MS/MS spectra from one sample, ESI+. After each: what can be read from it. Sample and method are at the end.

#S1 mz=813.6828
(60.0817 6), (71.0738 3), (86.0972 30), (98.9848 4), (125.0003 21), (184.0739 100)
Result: Level 3: SM 42:2;O2 | C47H93N2O6P | [M+H]+. Only the total of carbons and double bonds is known. Retention 3.3 min.
Assigned peaks: 184.0739 = C5H15NO4P+; 125.0003 = C2H6O4P+; 86.0972 = C5H12N+; 60.0817 = C3H10N+

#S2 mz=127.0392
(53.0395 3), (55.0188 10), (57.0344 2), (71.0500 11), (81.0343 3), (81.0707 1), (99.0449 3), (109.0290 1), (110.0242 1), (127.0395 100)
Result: Ion formula C6H7O3+; adduct and structure open. Estimated probability 1.00. Retention 3.3 min.
Assigned peaks: 127.0395 = C6H7O3+ (precursor); 109.0290 = C6H5O2+ (loss of H2O); 99.0449 = C5H7O2+ (loss of CO); 81.0343 = C5H5O+ (loss of CH2O2); 71.0500 = C4H7O+ (loss of C2O2); 57.0344 = C3H5O+ (loss of C3H2O2); 55.0188 = C3H3O+ (loss of C3H4O2); 53.0395 = C4H5+ (loss of C2H2O3)

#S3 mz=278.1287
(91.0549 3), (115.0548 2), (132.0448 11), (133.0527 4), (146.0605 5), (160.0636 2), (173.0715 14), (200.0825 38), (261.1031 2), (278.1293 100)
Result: Formula C17H15N3O, ion [M+H]+. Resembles Coelenteramine (Nc1ncc(-c2ccc(O)cc2)nc1Cc1ccccc1) but not peak for peak; possibly an isomer. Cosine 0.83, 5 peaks. Retention 3.3 min.
Assigned peaks: 278.1293 = C17H16N3O+ (precursor); 261.1031 = C17H13N2O+ (loss of NH3); 200.0825 = C11H10N3O+ (loss of C6H6); 173.0715 = C10H9N2O+ (loss of C7H7N); 146.0605 = C9H8NO+ (loss of C8H8N2); 132.0448 = C8H6NO+ (loss of C9H10N2)

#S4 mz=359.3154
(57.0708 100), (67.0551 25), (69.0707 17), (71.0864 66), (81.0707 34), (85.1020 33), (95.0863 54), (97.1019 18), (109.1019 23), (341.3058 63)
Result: Lipid MG 18:0 (C21H42O4, [M+H]+), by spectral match. The spectrum gives chain length, not branching or attachment site. Retention 3.3 min.
Assigned peaks: 341.3058 = C21H41O3+ (loss of H2O); 109.1019 = C8H13+; 97.1019 = C7H13+; 95.0863 = C7H11+; 85.1020 = C6H13+; 81.0707 = C6H9+; 71.0864 = C5H11+; 69.0707 = C5H9+; 67.0551 = C5H7+; 57.0708 = C4H9+

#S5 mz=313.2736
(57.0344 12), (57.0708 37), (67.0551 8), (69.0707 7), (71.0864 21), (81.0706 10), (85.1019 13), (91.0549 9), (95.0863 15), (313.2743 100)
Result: Ion formula C19H37O3+; adduct and structure open. Estimated probability 1.00. Retention 3.2 min.
Assigned peaks: 313.2743 = C19H37O3+ (precursor); 95.0863 = C7H11+; 91.0549 = C7H7+; 85.1019 = C6H13+; 81.0706 = C6H9+; 71.0864 = C5H11+; 69.0707 = C5H9+; 67.0551 = C5H7+; 57.0708 = C4H9+; 57.0344 = C3H5O+

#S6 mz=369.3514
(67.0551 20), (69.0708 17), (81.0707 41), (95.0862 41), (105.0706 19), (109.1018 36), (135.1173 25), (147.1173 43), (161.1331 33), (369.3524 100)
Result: Ion formula C27H45+; adduct and structure open. Estimated probability 1.00. Retention 3.2 min.
Assigned peaks: 369.3524 = C27H45+ (precursor); 161.1331 = C12H17+; 147.1173 = C11H15+; 135.1173 = C10H15+; 109.1018 = C8H13+; 105.0706 = C8H9+; 95.0862 = C7H11+; 81.0707 = C6H9+; 69.0708 = C5H9+; 67.0551 = C5H7+

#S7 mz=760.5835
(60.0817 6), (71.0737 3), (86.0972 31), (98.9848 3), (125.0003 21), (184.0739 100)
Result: Level 3: PC 34:1 | C42H82NO8P | [M+H]+. Retention 3.3 min.
Assigned peaks: 184.0739 = C5H15NO4P+; 125.0003 = C2H6O4P+; 86.0972 = C5H12N+; 60.0817 = C3H10N+

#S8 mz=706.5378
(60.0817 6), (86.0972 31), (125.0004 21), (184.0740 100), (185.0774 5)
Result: phosphatidylcholine; PC 30:0; C38H76NO8P; [M+H]+. Sum composition; the individual chains are not resolved. Retention 3.3 min.
Assigned peaks: 184.0740 = C5H15NO4P+; 125.0004 = C2H6O4P+; 86.0972 = C5H12N+; 60.0817 = C3H10N+

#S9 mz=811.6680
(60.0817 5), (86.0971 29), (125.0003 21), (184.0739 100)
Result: Lipid: SM 42:3;O2 (C47H91N2O6P, [M+H]+). Only the total of carbons and double bonds is known. Retention 3.1 min.
Assigned peaks: 184.0739 = C5H15NO4P+; 125.0003 = C2H6O4P+; 86.0971 = C5H12N+; 60.0817 = C3H10N+

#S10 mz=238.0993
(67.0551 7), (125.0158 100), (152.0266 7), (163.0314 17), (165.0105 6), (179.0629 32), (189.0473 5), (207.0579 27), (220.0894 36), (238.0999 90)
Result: [M+H]+, C13H16ClNO, CNC1(c2ccccc2Cl)CCCCC1=O, Ketamine [level 2]. Retention 3.2 min.
Assigned peaks: 238.0999 = C13H17ClNO+ (precursor); 220.0894 = C13H15ClN+ (loss of H2O); 207.0579 = C12H12ClO+ (loss of CH5N); 189.0473 = C12H10Cl+ (loss of CH7NO); 179.0629 = C11H12Cl+ (loss of C2H5NO); 165.0105 = C9H6ClO+ (loss of C4H11N); 163.0314 = C10H8Cl+ (loss of C3H9NO); 152.0266 = C8H7ClN+ (loss of C5H10O); 125.0158 = C7H6Cl+ chlorobenzyl; 67.0551 = C5H7+ (loss of C8H10ClNO)

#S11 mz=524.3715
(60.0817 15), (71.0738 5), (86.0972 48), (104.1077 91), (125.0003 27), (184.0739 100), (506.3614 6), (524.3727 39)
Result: [M+H]+ of LPC 18:0, C26H54NO7P (rule-based lipid annotation). Retention 3.2 min.
Assigned peaks: 524.3727 = C26H55NO7P+ (precursor); 184.0739 = C5H15NO4P+; 125.0003 = C2H6O4P+; 104.1077 = C5H14NO+; 86.0972 = C5H12N+; 60.0817 = C3H10N+

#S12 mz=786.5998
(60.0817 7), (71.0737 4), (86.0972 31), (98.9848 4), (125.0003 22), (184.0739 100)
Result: Lipid: PC 36:2 (C44H84NO8P, [M+H]+). Retention 3.3 min.
Assigned peaks: 184.0739 = C5H15NO4P+; 125.0003 = C2H6O4P+; 86.0972 = C5H12N+; 60.0817 = C3H10N+

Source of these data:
Sample origin: Mus musculus
Mass spectrometer: Q Exactive Plus
Preparation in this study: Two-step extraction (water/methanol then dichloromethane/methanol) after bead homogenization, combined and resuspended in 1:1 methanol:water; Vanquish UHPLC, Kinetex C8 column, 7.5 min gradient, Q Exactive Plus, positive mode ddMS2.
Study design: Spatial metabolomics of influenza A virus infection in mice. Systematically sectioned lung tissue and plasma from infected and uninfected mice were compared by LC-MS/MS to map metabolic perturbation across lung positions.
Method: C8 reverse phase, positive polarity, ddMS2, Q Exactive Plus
Latitude and longitude as deposited: 35.19 N, 97.44 W
Health: influenza
Treatment: influenza A virus infection
Extract: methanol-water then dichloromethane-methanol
Material: plasma
Dataset: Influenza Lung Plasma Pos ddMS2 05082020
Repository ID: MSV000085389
